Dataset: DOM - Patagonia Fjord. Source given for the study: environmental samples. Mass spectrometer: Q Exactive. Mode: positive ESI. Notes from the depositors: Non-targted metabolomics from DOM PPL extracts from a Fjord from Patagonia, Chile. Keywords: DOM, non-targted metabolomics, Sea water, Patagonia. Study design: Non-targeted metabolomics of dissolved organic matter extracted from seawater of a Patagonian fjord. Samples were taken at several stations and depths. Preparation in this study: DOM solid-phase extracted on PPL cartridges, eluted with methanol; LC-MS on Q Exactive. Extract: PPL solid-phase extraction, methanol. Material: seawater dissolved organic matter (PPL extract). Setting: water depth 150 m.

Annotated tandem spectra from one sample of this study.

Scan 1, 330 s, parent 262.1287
m/z 79.054, 5 "C6H7+" / 81.070, 4 "C6H9+" / 97.065, 5 "C6H9O+" / 107.049, 27 "C7H7O+" / 109.065, 11 "C7H9O+" / 111.044, 12 "C6H7O2+" / 115.075, 10 "C6H11O2+" / 125.060, 55 / 135.044, 52 "C8H7O2+" / 143.070, 31 "C7H11O3+" / 153.055, 27 "C8H9O3+" / 153.091, 5 "C9H13O2+" / 157.086, 20 "C8H13O3+" / 167.070, 37 "C9H11O3+ (loss of C2H9NO3)" / 171.065, 40 "C8H11O4+ (loss of C3H9NO2)" / 181.086, 4 / 185.081, 100 "C9H13O4+ (loss of C2H7NO2)" / 195.102, 6 / 213.112, 6 / 245.102, 27 "C11H17O6+ (loss of NH3)"
-> Likely formula C11H16O6 ([M+NH4]+, ion C11H20NO6+). (p = 1.00)

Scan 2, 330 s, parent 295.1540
m/z 85.065, 11 "C5H9O+" / 93.070, 20 "C7H9+" / 95.049, 12 "C6H7O+" / 99.044, 23 "C5H7O2+" / 109.065, 51 "C7H9O+" / 119.086, 11 "C9H11+" / 123.080, 28 / 135.080, 13 / 139.075, 11 "C8H11O2+" / 147.080, 15 "C10H11O+" / 149.096, 13 / 153.091, 11 "C9H13O2+" / 157.101, 13 "C12H13+" / 161.096, 12 "C11H13O+" / 165.091, 33 / 171.102, 12 "C9H15O3+" / 175.112, 15 "C12H15O+" / 203.106, 16 "C13H15O2+ (loss of C3H8O3)" / 217.122, 14 "C14H17O2+ (loss of C2H6O3)" / 259.133, 12 "C16H19O3+ (loss of 2 H2O)" / 277.144, 18 "C16H21O4+ (loss of H2O)" / 295.152, 100 "C16H23O5+ (precursor)"
-> The ion is C16H23O5+. (p = 1.00)

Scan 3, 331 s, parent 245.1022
m/z 93.070, 30 "C7H9+" / 95.049, 100 "C6H7O+" / 97.065, 37 "C6H9O+" / 107.049, 86 "C7H7O+" / 109.065, 35 "C7H9O+" / 111.044, 50 "C6H7O2+" / 111.080, 51 "C7H11O+" / 115.075, 29 "C6H11O2+" / 125.060, 84 / 127.075, 34 "C7H11O2+" / 135.044, 99 "C8H7O2+" / 135.080, 38 / 139.075, 49 "C8H11O2+" / 143.070, 56 "C7H11O3+" / 149.096, 40 / 153.055, 44 "C8H9O3+ (loss of C3H8O3)" / 155.070, 56 "C8H11O3+ (loss of C3H6O3)" / 167.070, 60 "C9H11O3+ (loss of C2H6O3)" / 171.065, 44 "C8H11O4+ (loss of C3H6O2)" / 171.102, 31 "C9H15O3+ (loss of C2H2O3)" / 181.086, 77 "C10H13O3+ (loss of CH2O2 + H2O)" / 185.081, 58 "C9H13O4+ (loss of C2H4O2)"
-> The ion is C11H17O6+. (p = 1.00) May be an in-source fragment of 1.

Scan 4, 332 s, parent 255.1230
m/z 97.065, 21 "C6H9O+" / 99.044, 20 "C5H7O2+" / 107.086, 18 "C8H11+" / 109.065, 31 "C7H9O+" / 125.060, 100 / 135.080, 20 / 145.101, 20 / 149.096, 25 / 161.096, 18 "C11H13O+ (loss of C2H6O4)" / 163.075, 21 "C10H11O2+ (loss of C3H8O3)" / 163.112, 18 "C11H15O+ (loss of C2H4O4)" / 173.096, 27 "C12H13O+ (loss of CH6O4)" / 177.091, 32 "C11H13O2+ (loss of C2H6O3)" / 191.107, 52 "C12H15O2+ (loss of CH2O2 + H2O)" / 193.122, 30 "C12H17O2+ (loss of CH2O3)" / 195.102, 18 "C11H15O3+ (loss of C2H4O2)" / 201.091, 19 "C13H13O2+ (loss of 3 H2O)" / 209.117, 34 "C12H17O3+ (loss of CH2O2)" / 219.102, 37 "C13H15O3+ (loss of 2 H2O)" / 223.133, 18 / 237.112, 34 "C13H17O4+ (loss of H2O)" / 255.122, 24 "C13H19O5+ (precursor)"
-> Likely formula C13H18O5 ([M+H]+, ion C13H19O5+). (p = 0.79)

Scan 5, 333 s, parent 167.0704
m/z 79.054, 7 "C6H7+ (loss of C3H4O3)" / 81.070, 5 "C6H9+ (loss of C3H2O3)" / 84.960, 14 / 91.054, 12 / 93.070, 15 "C7H9+ (loss of C2H2O3)" / 95.049, 4 "C6H7O+ (loss of C3H4O2)" / 95.086, 6 "C7H11+ (loss of C2O3)" / 97.028, 12 / 97.065, 10 "C6H9O+ (loss of C3H2O2)" / 107.049, 7 "C7H7O+ (loss of C2H4O2)" / 107.086, 11 / 109.065, 8 "C7H9O+ (loss of C2H2O2)" / 111.080, 7 "C7H11O+ (loss of C2O2)" / 121.065, 23 / 121.101, 4 / 123.080, 6 / 125.060, 31 / 125.096, 4 / 139.075, 11 "C8H11O2+ (loss of CO)" / 149.060, 100 "C9H9O2+ (loss of H2O)" / 149.096, 5 / 167.070, 29 "C9H11O3+ (precursor)"
-> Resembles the [M+H-H2O]+ spectrum of 3,4-dihydroxyphenylglycol (OCC(O)c1ccc(O)c(O)c1, m/z 153.0546); the precursor differs by +CH2. (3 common, 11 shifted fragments) Ion formula C9H11O3+. Treat the relationship as a lead only. May be an in-source fragment of 1.

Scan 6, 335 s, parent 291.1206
m/z 95.049, 2 "C6H7O+" / 99.044, 4 "C5H7O2+" / 109.065, 4 "C7H9O+" / 111.026, 4 / 119.086, 3 "C9H11+" / 121.065, 3 / 135.081, 2 / 147.080, 3 "C10H11O+" / 149.096, 3 / 163.075, 2 "C10H11O2+" / 171.080, 5 "C12H11O+" / 181.068, 4 / 182.089, 2 / 185.063, 3 / 209.063, 3 / 229.122, 3 / 231.137, 2 / 242.111, 6 / 247.131, 18 "C13H20NaO3+ (loss of CO2)" / 259.100, 4 / 273.149, 3 / 291.121, 100 "C14H20NaO5+ (precursor)"
-> Likely formula C14H20O5 ([M+Na]+, ion C14H20NaO5+). (p = 0.92)

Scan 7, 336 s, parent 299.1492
m/z 85.065, 43 "C5H9O+" / 95.049, 32 "C6H7O+" / 97.065, 23 "C6H9O+" / 99.044, 100 "C5H7O2+" / 107.086, 22 "C8H11+" / 109.065, 41 "C7H9O+" / 111.080, 41 "C7H11O+" / 121.065, 22 / 123.080, 33 / 125.060, 22 / 125.096, 43 "C8H13O+" / 135.080, 26 / 139.075, 37 "C8H11O2+" / 149.096, 23 / 153.091, 24 "C9H13O2+" / 157.086, 22 "C8H13O3+" / 161.096, 24 "C11H13O+" / 165.091, 21 / 203.107, 22 "C13H15O2+ (loss of C2H8O4)" / 221.117, 22 "C13H17O3+ (loss of C2H6O3)" / 249.149, 31 / 299.146, 23 "C15H23O6+ (precursor)"
-> The ion is C15H23O6+. (p = 1.00)

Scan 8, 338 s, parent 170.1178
m/z 79.054, 39 "C6H7+ (loss of C3H9NO2)" / 81.070, 15 "C6H9+ (loss of C3H7NO2)" / 83.086, 60 "C6H11+ (loss of C3H5NO2)" / 86.060, 12 "C4H8NO+ (loss of C5H8O)" / 93.070, 19 "C7H9+ (loss of C2H7NO2)" / 97.101, 100 "C7H13+ (loss of C2H3NO2)" / 100.076, 11 "C5H10NO+ (loss of C4H6O)" / 100.112, 13 "C6H14N+ (loss of C3H2O2)" / 107.086, 89 "C8H11+ (loss of CH5NO2)" / 109.065, 4 / 109.101, 11 "C8H13+ (loss of CH3NO2)" / 110.068, 8 / 111.081, 6 "C7H11O+ (loss of C2H5NO)" / 117.070, 4 "C9H9+ (loss of 2 H2O + NH3)" / 124.084, 6 / 124.112, 51 "C8H14N+ (loss of CH2O2)" / 125.096, 93 "C8H13O+ (loss of CH3NO)" / 135.080, 43 / 142.123, 32 "C8H16NO+ (loss of CO)" / 152.107, 10 "C9H14NO+ (loss of H2O)" / 153.091, 18 "C9H13O2+ (loss of NH3)" / 170.118, 73 "C9H16NO2+ (precursor)"
-> The ion is C9H16NO2+. Possibly formed in the source. (p = 1.00)

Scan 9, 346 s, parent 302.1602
m/z 86.097, 40 / 95.049, 5 "C6H7O+" / 99.044, 16 "C5H7O2+" / 125.060, 5 / 125.096, 17 "C8H13O+" / 127.039, 11 "C6H7O3+" / 165.091, 6 / 175.075, 21 "C11H11O2+" / 183.102, 8 "C10H15O3+" / 189.091, 9 "C12H13O2+" / 193.086, 27 "C11H13O3+" / 207.102, 12 "C12H15O3+ (loss of C2H9NO3)" / 217.086, 8 "C13H13O3+ (loss of CH11NO3)" / 225.112, 7 "C12H17O4+ (loss of C2H7NO2)" / 235.097, 55 "C13H15O4+ (loss of CH9NO2)" / 249.148, 10 / 253.107, 100 "C13H17O5+ (loss of CH7NO)" / 267.122, 12 "C14H19O5+ (loss of H2O + NH3)" / 267.158, 15 / 271.118, 5 "C13H19O6+ (loss of CH5N)" / 285.133, 14 "C14H21O6+ (loss of NH3)" / 302.159, 5 "C14H24NO6+ (precursor)"
-> The ion is C14H24NO6+. (p = 1.00)

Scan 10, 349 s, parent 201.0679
m/z 79.054, 10 "C6H7+" / 81.070, 7 "C6H9+" / 91.054, 4 "C7H7+" / 95.049, 5 "C6H7O+" / 95.086, 18 "C7H11+" / 105.070, 58 "C8H9+ (loss of C2H5ClO2)" / 107.049, 10 "C7H7O+ (loss of C3H7ClO)" / 113.060, 12 "C6H9O2+ (loss of C4H5Cl)" / 119.086, 39 "C9H11+ (loss of CH3ClO2)" / 123.080, 100 / 133.065, 5 "C9H9O+ (loss of CH5ClO)" / 141.046, 17 "C8H10Cl+ (loss of C2H4O2)" / 141.055, 3 / 141.091, 7 "C8H13O2+ (loss of C2HCl)" / 143.026, 15 "C7H8ClO+ (loss of C3H6O)" / 147.080, 15 "C10H11O+ (loss of H3ClO)" / 151.075, 79 "C9H11O2+ (loss of CH3Cl)" / 165.091, 34 / 169.086, 4 / 183.057, 59 "C10H12ClO+ (loss of H2O)" / 183.101, 6 / 201.068, 20 "C10H14ClO2+ (precursor)"
-> The ion is C10H14ClO2+. (p = 0.97)

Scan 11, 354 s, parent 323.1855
m/z 93.070, 13 "C7H9+" / 95.049, 14 "C6H7O+" / 95.086, 11 "C7H11+" / 99.044, 21 "C5H7O2+" / 107.086, 12 "C8H11+" / 109.065, 21 "C7H9O+" / 111.080, 19 "C7H11O+" / 119.086, 13 "C9H11+" / 121.065, 11 / 123.080, 22 / 125.096, 11 "C8H13O+" / 135.080, 17 / 139.075, 14 "C8H11O2+" / 149.096, 14 / 165.091, 12 / 175.112, 13 "C12H15O+" / 177.091, 13 "C11H13O2+" / 245.117, 11 "C15H17O3+ (loss of C3H10O2)" / 287.164, 16 "C18H23O3+ (loss of 2 H2O)" / 305.138, 15 / 305.175, 21 "C18H25O4+ (loss of H2O)" / 323.184, 100 "C18H27O5+ (precursor)"
-> The ion is C18H27O5+. (p = 0.98)

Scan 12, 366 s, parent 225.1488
m/z 93.070, 17 "C7H9+" / 95.086, 20 "C7H11+" / 99.044, 24 "C5H7O2+" / 105.070, 16 "C8H9+" / 109.065, 19 "C7H9O+" / 111.080, 100 "C7H11O+" / 119.086, 27 "C9H11+" / 123.080, 26 / 127.075, 27 "C7H11O2+ (loss of C6H10O)" / 133.101, 17 / 137.096, 21 "C9H13O+ (loss of C4H8O2)" / 139.075, 55 "C8H11O2+ (loss of C5H10O)" / 147.080, 19 "C10H11O+ (loss of C3H10O2)" / 147.117, 19 "C11H15+ (loss of C2H6O3)" / 151.112, 22 "C10H15O+ (loss of C3H6O2)" / 165.091, 67 / 179.143, 46 "C12H19O+ (loss of CH2O2)" / 189.127, 23 "C13H17O+ (loss of 2 H2O)" / 193.086, 18 / 207.102, 18 / 207.138, 80 "C13H19O2+ (loss of H2O)" / 225.148, 91 "C13H21O3+ (precursor)"
-> Level 3: related to the [M+H-H2O]+ ion of 5-(6-Methyl-6-hydroxyheptyl)furan-2(5H)-one, CC(C)(O)CCCCCC1C=CC(=O)O1, with +CH2O (+30.0106 Da). (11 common, 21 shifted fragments) Ion formula C13H21O3+. The link is tentative.

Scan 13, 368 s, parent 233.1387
m/z 81.070, 4 / 95.086, 8 "C7H11+" / 105.070, 10 "C8H9+" / 123.080, 47 / 133.065, 7 "C9H9O+" / 151.075, 100 "C9H11O2+ (loss of C2H10O3)" / 183.101, 11 "C10H15O3+ (loss of CH6O2)"
-> Likely formula C11H20O5 ([M+H]+, ion C11H21O5+). (p = 0.98)

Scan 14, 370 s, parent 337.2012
m/z 93.070, 37 "C7H9+" / 99.044, 58 "C5H7O2+" / 107.086, 28 "C8H11+" / 109.065, 34 "C7H9O+" / 111.080, 25 "C7H11O+" / 123.080, 27 / 125.060, 35 / 125.096, 41 "C8H13O+" / 133.101, 39 / 135.080, 29 / 151.075, 26 "C9H11O2+" / 157.101, 26 "C12H13+" / 175.112, 29 "C12H15O+" / 181.086, 40 "C10H13O3+" / 195.102, 44 "C11H15O3+" / 249.146, 36 / 261.148, 28 "C16H21O3+ (loss of C3H8O2)" / 277.118, 31 / 301.180, 54 "C19H25O3+ (loss of 2 H2O)" / 319.153, 30 / 319.190, 65 "C19H27O4+ (loss of H2O)" / 337.199, 100 "C19H29O5+ (precursor)"
-> The ion is C19H29O5+. (p = 1.00)

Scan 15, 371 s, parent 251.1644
m/z 81.070, 17 "C6H9+" / 85.065, 26 "C5H9O+" / 93.070, 76 "C7H9+" / 99.044, 35 / 105.070, 27 "C8H9+" / 107.086, 23 "C8H11+" / 109.065, 25 "C7H9O+" / 111.080, 19 "C7H11O+" / 123.080, 41 / 133.101, 67 / 135.080, 16 / 145.101, 17 / 147.117, 15 "C11H15+" / 149.096, 23 / 151.112, 42 "C10H15O+" / 157.101, 18 "C12H13+ (loss of C3H10O3)" / 169.122, 22 / 175.112, 33 "C12H15O+ (loss of C3H8O2)" / 191.107, 100 "C12H15O2+ (loss of C3H8O)" / 215.143, 17 "C15H19O+ (loss of 2 H2O)" / 233.154, 29 "C15H21O2+ (loss of H2O)" / 251.164, 53 "C15H23O3+ (precursor)"
-> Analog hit: Dihydroartemisinin | CC1CCC2C(C)C(O)OC3OC4(C)CCC1C32OO4 | [M+H-2H2O]+ | delta +2.0157 | +H2. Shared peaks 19, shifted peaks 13. Ion formula C15H23O3+. The link is tentative.

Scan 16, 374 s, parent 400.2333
m/z 123.080, 5 / 125.060, 7 / 137.096, 4 "C9H13O+" / 165.091, 26 / 183.102, 100 "C10H15O3+" / 204.175, 7 "C14H22N+" / 347.185, 3 / 365.197, 5 "C20H29O6+ (loss of H2O + NH3)"
-> Likely formula C20H30O7 ([M+NH4]+, ion C20H34NO7+). (p = 0.93)

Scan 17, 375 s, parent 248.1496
m/z 93.070, 13 "C7H9+" / 97.065, 8 "C6H9O+" / 111.080, 19 "C7H11O+" / 121.065, 9 / 125.060, 46 / 129.091, 53 "C7H13O2+" / 139.075, 100 "C8H11O2+" / 143.107, 28 "C8H15O2+" / 149.060, 5 "C9H9O2+ (loss of C2H13NO3)" / 153.091, 6 "C9H13O2+ (loss of C2H9NO3)" / 157.086, 10 "C8H13O3+ (loss of C3H9NO2)" / 167.070, 99 "C9H11O3+ (loss of C2H11NO2)" / 171.101, 47 "C9H15O3+ (loss of C2H7NO2)" / 185.081, 5 "C9H13O4+ (loss of C2H9NO)" / 199.096, 84 "C10H15O4+ (loss of CH7NO)" / 231.123, 3
-> The ion is C11H22NO5+. Class: Keto acids and derivatives. (p = 1.00)

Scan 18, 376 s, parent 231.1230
m/z 93.070, 19 "C7H9+" / 111.080, 16 "C7H11O+" / 121.065, 10 / 139.075, 100 "C8H11O2+ (loss of C3H8O3)" / 153.091, 4 "C9H13O2+ (loss of C2H6O3)" / 167.070, 69 "C9H11O3+ (loss of C2H8O2)" / 171.102, 6 "C9H15O3+ (loss of C2H4O2)" / 185.081, 4 / 199.096, 6 "C10H15O4+ (loss of CH4O)"
-> Likely formula C11H18O5 ([M+H]+, ion C11H19O5+). (p = 0.99).
Candidates for C11H18O5 [M+H]+, with the chance of each: dimethyl 4-oxononanedioate, COC(=O)CCCCC(=O)CCC(=O)OC 18%; something else 82%

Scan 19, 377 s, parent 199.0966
m/z 79.054, 3 "C6H7+" / 83.086, 5 / 93.070, 23 / 95.049, 4 "C6H7O+" / 95.086, 3 / 97.065, 5 "C6H9O+" / 107.086, 3 / 111.080, 25 "C7H11O+ (loss of C3H4O3)" / 121.065, 13 / 121.101, 4 / 125.060, 6 / 139.075, 100 "C8H11O2+ (loss of C2H4O2)" / 149.060, 6 / 163.112, 4 / 167.070, 41 "C9H11O3+ (loss of CH4O)" / 181.086, 4
-> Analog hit: 2,6-Dimethoxy-4-methylphenol | COc1cc(C)cc(OC)c1O | [M+H]+ | delta +30.0106 | +CH2O. (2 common, 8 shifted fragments) So [M+H]+ of C10H14O4. The scaffold is a hypothesis. Possibly an in-source product of 17.

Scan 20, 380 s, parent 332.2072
m/z 99.044, 13 "C5H7O2+" / 111.080, 4 / 125.060, 3 / 127.075, 5 "C7H11O2+" / 139.075, 5 "C8H11O2+" / 167.107, 4 / 183.102, 4 / 187.112, 5 "C13H15O+" / 205.122, 9 "C13H17O2+" / 223.133, 35 "C13H19O3+" / 229.122, 6 "C15H17O2+" / 247.133, 20 "C15H19O3+ (loss of CH11NO3)" / 265.143, 100 "C15H21O4+ (loss of CH9NO2)" / 283.154, 21 "C15H23O5+ (loss of CH7NO)" / 297.169, 5 "C16H25O5+ (loss of H2O + NH3)"
-> Likely formula C16H26O6 ([M+NH4]+, ion C16H30NO6+). (p = 1.00)

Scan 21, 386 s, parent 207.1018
m/z 91.054, 9 "C7H7+" / 93.070, 10 "C7H9+" / 95.049, 10 "C6H7O+" / 105.070, 19 "C8H9+" / 109.065, 13 "C7H9O+ (loss of C5H6O2)" / 119.086, 34 "C9H11+ (loss of C3H4O3)" / 121.065, 11 / 123.044, 20 / 123.080, 13 / 133.101, 21 / 137.096, 9 "C9H13O+ (loss of C3H2O2)" / 143.086, 10 "C11H11+ (loss of CH2O2 + H2O)" / 147.081, 69 "C10H11O+ (loss of C2H4O2)" / 147.117, 15 / 149.060, 17 "C9H9O2+ (loss of C3H6O)" / 149.096, 16 / 161.096, 62 "C11H13O+ (loss of CH2O2)" / 165.091, 23 / 179.107, 35 "C11H15O2+ (loss of CO)" / 189.091, 30 / 189.128, 10 / 207.102, 100 "C12H15O3+ (precursor)"
-> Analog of Eremofortin B (CC(C)=C1CC2(C)C(=CC1=O)C1OC1C(O)C2C); mass difference -42.0470, -C3H6. 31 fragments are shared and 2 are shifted. That gives C12H14O3 ([M+H]+). The scaffold is a hypothesis.

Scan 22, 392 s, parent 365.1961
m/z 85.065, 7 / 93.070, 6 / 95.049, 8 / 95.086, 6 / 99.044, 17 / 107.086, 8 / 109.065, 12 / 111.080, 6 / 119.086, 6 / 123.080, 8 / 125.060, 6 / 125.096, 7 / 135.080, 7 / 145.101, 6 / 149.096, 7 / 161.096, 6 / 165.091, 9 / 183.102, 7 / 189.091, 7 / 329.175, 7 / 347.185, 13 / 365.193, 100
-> Unknown.

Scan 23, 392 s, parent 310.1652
m/z 85.029, 12 "C4H5O2+" / 86.097, 18 "C5H12N+" / 93.070, 5 "C7H9+" / 99.044, 6 "C5H7O2+" / 107.086, 5 "C8H11+" / 109.065, 15 "C7H9O+" / 121.101, 7 / 123.080, 3 / 131.086, 16 "C10H11+" / 144.066, 4 "C6H10NO3+" / 148.112, 100 "C10H14N+" / 149.096, 72 / 166.123, 49 "C10H16NO+" / 232.134, 4 / 250.143, 4 / 257.131, 6 / 275.138, 3 / 278.141, 5 / 292.155, 10 "C16H22NO4+ (loss of H2O)" / 310.168, 30 "C16H24NO5+ (precursor)"
-> The ion is C16H24NO5+. (p = 0.99)

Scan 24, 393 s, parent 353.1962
m/z 93.070, 28 "C7H9+" / 95.086, 26 "C7H11+" / 99.044, 52 "C5H7O2+" / 101.060, 33 "C5H9O2+" / 107.086, 21 "C8H11+" / 109.065, 27 "C7H9O+" / 111.080, 29 "C7H11O+" / 119.086, 28 "C9H11+" / 129.055, 25 "C6H9O3+" / 133.101, 34 / 139.075, 23 "C8H11O2+" / 145.101, 22 / 147.117, 37 "C11H15+" / 165.091, 28 / 173.132, 33 "C13H17+" / 183.102, 47 "C10H15O3+" / 189.127, 29 "C13H17O+" / 207.138, 40 "C13H19O2+" / 225.148, 27 "C13H21O3+" / 299.201, 21 / 317.211, 34 / 353.194, 100 "C19H29O6+ (precursor)"
-> Tentative composition C19H29O6+. (p = 0.51)

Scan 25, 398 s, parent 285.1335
m/z 85.065, 39 "C5H9O+" / 95.049, 68 "C6H7O+" / 99.044, 35 "C5H7O2+" / 109.065, 26 "C7H9O+" / 123.080, 19 / 125.023, 32 "C6H5O3+" / 127.075, 94 "C7H11O2+" / 129.055, 20 "C6H9O3+" / 141.055, 18 "C7H9O3+" / 147.080, 17 "C10H11O+" / 151.075, 30 "C9H11O2+" / 155.070, 100 "C8H11O3+" / 165.091, 21 / 171.117, 19 "C13H15+" / 175.075, 32 "C11H11O2+" / 179.070, 21 "C10H11O3+" / 189.127, 20 "C13H17O+ (loss of CH4O5)" / 193.086, 30 "C11H13O3+ (loss of C3H8O3)" / 199.112, 20 / 221.081, 24 "C12H13O4+ (loss of C2H8O2)" / 225.112, 19 "C12H17O4+ (loss of C2H4O2)" / 253.107, 55 "C13H17O5+ (loss of CH4O)"
-> Likely formula C14H20O6 ([M+H]+, ion C14H21O6+). (p = 0.79)
